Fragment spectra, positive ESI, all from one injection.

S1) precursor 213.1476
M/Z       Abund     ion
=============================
111.0438  1.000     C6H7O2+
125.0595  0.702     C7H9O2+ (C5H12O lost)
57.0698   0.289     C4H9+
55.0546   0.272     C4H7+
93.0689   0.253     C7H9+
135.0805  0.227     C9H11O+ (C3H10O2 lost)
135.1188  0.224
105.0436  0.154
121.1027  0.144
181.1213  0.117     C11H17O2+ (CH4O lost)
145.1018  0.106     C11H13+ (CH8O3 lost)
55.0164   0.102
126.0614  0.099
69.0727   0.097
163.1110  0.097     C11H15O+ (CH6O2 lost)
127.0827  0.092
153.1278  0.091     C10H17O+ (C2H4O2 lost)
91.0536   0.090     C7H7+
107.0868  0.085
79.0541   0.083     C6H7+
95.0866   0.078
52.9976   0.074
125.0935  0.072
195.1396  0.069
82.0737   0.068
77.0387   0.067     C6H5+
97.0636   0.063
78.0444   0.061
Likely formula C12H20O3 ([M+H]+, ion C12H21O3+). Estimated probability 0.92. Eluted at 16.7 min.

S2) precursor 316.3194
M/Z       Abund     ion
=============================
316.3200  1.000     C19H42NO2+ precursor
57.0698   0.117     C4H9+
70.0650   0.071
88.0754   0.042
106.0860  0.042
246.0820  0.024
187.0800  0.021
298.3075  0.018
71.0821   0.018
119.0852  0.017
85.1003   0.015     C6H13+
86.0580   0.014
211.0680  0.012
221.2397  0.012
70.0461   0.010
Ion formula C19H42NO2+; adduct and structure open. Estimated probability 1.00. Eluted at 15.0 min.

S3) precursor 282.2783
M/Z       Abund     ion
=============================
83.0853   1.000     C6H11+
71.0863   0.725     C5H11+
57.0700   0.615     C4H9+
69.0707   0.606     C5H9+
100.0755  0.523     C5H10NO+
97.0647   0.515     C6H9O+
95.0868   0.439
97.1007   0.375     C7H13+
121.0992  0.329
81.0693   0.318     C6H9+
128.1060  0.307     C7H14NO+
55.0538   0.305     C4H7+
111.1188  0.280
67.0548   0.253     C5H7+
125.1317  0.226     C9H17+
135.1155  0.208
151.1466  0.199
93.0885   0.189
101.0622  0.183
165.1659  0.172
86.1049   0.170
109.1037  0.170
57.0180   0.164
191.1735  0.159
125.0973  0.156
247.2438  0.154
85.0650   0.148     C5H9O+
108.0869  0.143
Ion formula C18H36NO+; adduct and structure open. Estimated probability 0.99. Eluted at 24.6 min.

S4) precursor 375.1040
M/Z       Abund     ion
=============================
149.0236  1.000     C8H5O3+
375.1001  0.200     C17H20NaO8+ precursor
150.0259  0.136
148.9875  0.122
167.0352  0.117
175.0406  0.096
232.0340  0.092
218.0196  0.085
195.0709  0.082
171.0034  0.080
177.0558  0.073
137.0587  0.061     C8H9O2+
220.0783  0.056
121.0257  0.047     C5H6NaO2+
Ion formula C17H20NaO8+; adduct and structure open. Another ion of the same compound would help confirm this. Estimated probability 0.92. Eluted at 7.3 min.

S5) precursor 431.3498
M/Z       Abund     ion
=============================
119.0855  1.000     C9H11+
431.3494  0.423     C28H47O3+ precursor
165.0883  0.323
151.0751  0.176     C9H11O2+
167.0691  0.170     C9H11O3+
57.0685   0.164
52.9496   0.117
193.0870  0.102
183.1644  0.098
168.0744  0.096
107.0852  0.094     C8H11+
163.1099  0.092
70.0743   0.090
114.0978  0.078
133.0730  0.074
97.0983   0.072
112.9989  0.072
219.1398  0.072
108.9593  0.070
79.0541   0.068     C6H7+
137.0630  0.068
179.0711  0.068
221.8794  0.065
179.1030  0.061
85.1019   0.057     C6H13+
109.0973  0.057
385.3500  0.057
359.3034  0.055
Ion formula C28H47O3+; adduct and structure open. Estimated probability 0.93. Eluted at 19.8 min.

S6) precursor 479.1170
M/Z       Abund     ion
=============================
317.0658  1.000     C16H13O7+
479.1236  0.311
302.0411  0.300     C15H10O7+•
318.0723  0.172     C16H14O7+•
257.1379  0.093
303.0439  0.079
199.0669  0.063
317.1129  0.055
301.0743  0.048
404.9268  0.047
222.1973  0.042
Ion formula C22H23O12+; adduct and structure open. Class: Flavonoids. Estimated probability 1.00. Eluted at 9.3 min.

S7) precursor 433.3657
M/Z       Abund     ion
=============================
151.0749  1.000     C9H11O2+
191.1063  0.111     C12H15O2+
123.0803  0.100     C8H11O+
152.0782  0.062
205.1249  0.055
150.0683  0.051
177.0910  0.040     C11H13O2+
192.1097  0.029
95.0854   0.028
433.3634  0.027     C28H49O3+ precursor
122.0718  0.026
167.0693  0.025
125.0932  0.021
Likely formula C28H48O3 ([M+H]+, ion C28H49O3+). Class: Prenol lipids. Estimated probability 0.95. Eluted at 26.6 min.
Ranked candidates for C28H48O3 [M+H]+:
13'-Hydroxy-gamma-tocopherol, Cc1c(O)cc2c(c1C)OC(C)(CCCC(C)CCCC(C)CCCC(C)CO)CC2 (0.30)
Cc1cc(O)c(C)c2c1OC(C)(CCCC(C)CCCC(C)CCCC(C)CO)CC2 (in silico) (0.04)
none of these (0.66)

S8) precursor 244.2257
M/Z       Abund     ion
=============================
62.0602   1.000     C2H8NO+
57.0702   0.332     C4H9+
71.0851   0.112     C5H11+
85.1020   0.070
227.1978  0.064
58.0739   0.044
69.0704   0.034
95.0867   0.033
83.0851   0.031
226.2179  0.027
88.0534   0.024
183.1739  0.023     C12H23O+ (C2H7NO lost)
81.0683   0.023
146.9608  0.022
47.9829   0.021
N-lauroylethanolamine, C14H29NO2, [M+H]+, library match (level 2). SMILES C(CCCCCCC)CCCC(=O)NCCO Shorthand NAE 12:0. Chain, branch and double-bond positions are not determined. Class: Organonitrogen compounds. Eluted at 16.7 min.

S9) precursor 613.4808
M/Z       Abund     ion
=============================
613.4835  1.000     C39H65O5+ precursor
95.0851   0.213     C7H11+
109.1009  0.176     C8H13+
81.0695   0.124     C6H9+
135.1164  0.112     C10H15+
121.1008  0.112     C9H13+
123.1164  0.102     C9H15+
105.0696  0.090     C8H9+
161.1327  0.088     C12H17+
159.1162  0.084     C12H15+
133.1013  0.083     C10H13+
149.1322  0.082     C11H17+
147.1169  0.078     C11H15+
261.2210  0.077     C18H29O+
335.2550  0.077
131.0844  0.075     C10H11+
93.0693   0.074     C7H9+
79.0540   0.069     C6H7+
259.2038  0.067
175.1474  0.061     C13H19+
145.1021  0.056
107.0848  0.055     C8H11+
163.1463  0.053
173.1313  0.052     C13H17+
119.0856  0.048     C9H11+
137.1315  0.048     C10H17+
117.0692  0.044     C9H9+
189.1650  0.041
Ion formula C39H65O5+; adduct and structure open. Class: Glycerolipids. Estimated probability 1.00. Eluted at 23.7 min.

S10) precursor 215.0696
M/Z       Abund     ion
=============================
187.0753  1.000     C12H11O2+ (CO lost)
115.0536  0.266     C9H7+
215.0685  0.261     C13H11O3+ precursor
200.0467  0.170     C12H8O3+•
144.0544  0.124
188.0749  0.116
141.0204  0.101
89.0372   0.098
146.9957  0.096
116.0659  0.087
129.0672  0.087
141.0699  0.082     C11H9+ (C2H2O3 lost)
91.0523   0.080
172.0254  0.080
131.0856  0.078     C10H11+ (C3O3 lost)
145.0628  0.078
132.0144  0.077
160.0842  0.077
189.0764  0.077
91.0708   0.070
161.0168  0.062
73.0288   0.059     C3H5O2+
142.0712  0.057
173.0774  0.057
128.0609  0.056
171.0423  0.056
159.0843  0.052
115.9680  0.049
Ion formula C13H11O3+; adduct and structure open. Estimated probability 0.96. Eluted at 7.3 min.

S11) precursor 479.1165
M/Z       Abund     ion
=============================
317.0652  1.000     C16H13O7+
302.0412  0.285     C15H10O7+•
303.0504  0.156     C15H11O7+
85.0291   0.145     C4H5O2+
318.0694  0.141
127.0385  0.132     C6H7O3+
304.0522  0.132
145.0497  0.121     C6H9O4+
70.0355   0.062
97.0276   0.060     C5H5O2+
57.0342   0.058     C3H5O+
54.9442   0.055
319.0714  0.055
105.9769  0.054
113.0239  0.052     C5H5O3+
127.0649  0.052
101.0426  0.049
177.0583  0.048
73.0287   0.047     C3H5O2+
359.0804  0.047
67.0536   0.046     C5H7+
285.0395  0.046     C15H9O6+
139.0389  0.045     C7H7O3+
91.0366   0.044
164.0348  0.044
133.0643  0.043     C9H9O+
229.0477  0.043
142.0299  0.042
Ion formula C22H23O12+; adduct and structure open. Class: Flavonoids. Estimated probability 1.00. Eluted at 7.9 min.

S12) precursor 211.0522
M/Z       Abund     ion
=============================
179.0267  1.000     C8H7N2OS+ (CH4O lost)
151.0323  0.260     C7H7N2S+ (C2H4O2 lost)
131.0588  0.206
180.0297  0.194
104.0487  0.183     C7H6N+
77.0385   0.153     C6H5+
105.0451  0.082     C6H5N2+
122.0055  0.070     C6H4NS+ (C3H7NO2 lost)
148.0602  0.066
181.0212  0.062
78.0442   0.059
97.0092   0.055
136.0190  0.055
95.0487   0.054     C6H7O+
167.0748  0.053
119.0584  0.048
150.8406  0.048
120.0686  0.046
123.0221  0.045     C2H7N2O2S+ (C7H4 lost)
147.0611  0.045
79.0483   0.042
179.0670  0.041
45.0451   0.041
149.0165  0.041     C7H5N2S+ (C2H6O2 lost)
106.0674  0.039
124.0211  0.039
120.0448  0.038
68.9955   0.036
Likely formula C9H10N2O2S ([M+H]+, ion C9H11N2O2S+). Estimated probability 0.93. Eluted at 8.8 min.

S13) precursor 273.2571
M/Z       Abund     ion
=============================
163.1476  1.000     C12H19+
109.1014  0.583     C8H13+
95.0852   0.499     C7H11+
165.1645  0.333     C12H21+
79.0535   0.303     C6H7+
57.0708   0.288     C4H9+
149.1322  0.275     C11H17+
93.0692   0.268     C7H9+
69.0699   0.246     C5H9+
123.1153  0.238
176.1506  0.233
273.2557  0.208     C20H33+ precursor
91.0539   0.203     C7H7+
107.0852  0.198     C8H11+
203.1823  0.189
81.1028   0.161
177.1646  0.134
121.1017  0.131     C9H13+
217.1921  0.131
67.0536   0.129     C5H7+
83.0837   0.127
105.0675  0.127
82.0725   0.122
189.1590  0.122
81.0691   0.114     C6H9+
111.1149  0.112
71.0840   0.104
148.9390  0.104
Ion formula C20H33+; adduct and structure open. Estimated probability 1.00. Eluted at 22.9 min.

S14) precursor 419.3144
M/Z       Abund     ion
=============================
149.0233  1.000     C8H5O3+
71.0851   0.418     C5H11+
95.0839   0.230
127.1481  0.174     C9H19+
85.1024   0.148
150.0271  0.133
308.1168  0.088
146.9739  0.082
242.0911  0.082
121.0490  0.079     C4H9O4+
255.0661  0.076
77.0375   0.070     C6H5+
57.0689   0.067     C4H9+
109.1005  0.066     C8H13+
74.1012   0.061
133.0870  0.061
89.0594   0.059
247.2270  0.059     C14H31O3+
207.0235  0.058
239.1522  0.056
318.2844  0.056
344.1188  0.056
121.1029  0.053
189.0159  0.052
235.0247  0.050
292.0716  0.050
389.8089  0.049
415.1922  0.049
Ion formula C26H43O4+; adduct and structure open. Class: Benzene and substituted derivatives. Estimated probability 0.99. Eluted at 23.9 min.
Ranked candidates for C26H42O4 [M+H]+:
Maxacalcitol, C=C1C(=CC=C2CCCC3(C)C2CCC3C(C)OCCC(C)(C)O)CC(O)CC1O (0.10)
Diisononyl phthalate, CC(C)CCCCCCOC(=O)c1ccccc1C(=O)OCCCCCCC(C)C (0.08)
Octyl decyl phthalate, CCCCCCCCCCOC(=O)c1ccccc1C(=O)OCCCCCCCC (0.04)
none of these (0.78)

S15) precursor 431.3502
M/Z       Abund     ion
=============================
167.0701  1.000     C9H11O3+
431.3516  0.586     C28H47O3+ precursor
151.0754  0.332     C9H11O2+
57.0699   0.291     C4H9+
137.0600  0.232     C8H9O2+
165.0905  0.189     C10H13O2+
165.0540  0.126     C9H9O3+
207.1006  0.125     C12H15O3+
193.0857  0.119     C11H13O3+
71.0858   0.116     C5H11+
168.0717  0.096
189.0909  0.085     C12H13O2+
85.1015   0.082     C6H13+
95.0851   0.076     C7H11+
81.0705   0.075     C6H9+
83.0847   0.073     C6H11+
177.0910  0.063     C11H13O2+
179.0689  0.060
217.1226  0.059     C14H17O2+
192.0783  0.057
55.0546   0.056     C4H7+
221.1167  0.056     C13H17O3+
181.0853  0.055     C10H13O3+
109.0648  0.055     C7H9O+
161.0593  0.052     C10H9O2+
123.0786  0.051
97.1006   0.051     C7H13+
175.0738  0.048
Ion formula C28H47O3+; adduct and structure open. Estimated probability 0.99. Eluted at 27.1 min.

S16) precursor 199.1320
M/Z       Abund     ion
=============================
111.0433  1.000     C6H7O2+ (C5H12O lost)
57.0693   0.524     C4H9+
126.0614  0.230
125.0591  0.219     C7H9O2+ (C4H10O lost)
135.1170  0.160     C10H15+ (CH2O2 + H2O lost)
121.0629  0.156
99.0821   0.140
136.1179  0.120
55.0569   0.117
67.0538   0.113     C5H7+
91.0547   0.108     C7H7+
155.0577  0.108
163.1129  0.099
95.0478   0.093
157.0156  0.086
128.9446  0.083
135.9467  0.083
95.0891   0.079
111.1182  0.079
164.1139  0.079
133.9518  0.077
58.0719   0.074
71.0130   0.072     C3H3O2+
194.9710  0.072
72.9375   0.070
105.0420  0.070
153.9567  0.070
145.0971  0.065
Ion formula C11H19O3+; adduct and structure open. Estimated probability 0.99. Eluted at 13.0 min.

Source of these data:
Source: Nepenthes x ventrata
Instrument: Bruker Daltonics maXis series
Sample metadata: extract: polar (methanol buffer); time: 72 h; treatment: untreated (no prey); method: concentrated injection, positive mode; material: pitcher tissue
Project: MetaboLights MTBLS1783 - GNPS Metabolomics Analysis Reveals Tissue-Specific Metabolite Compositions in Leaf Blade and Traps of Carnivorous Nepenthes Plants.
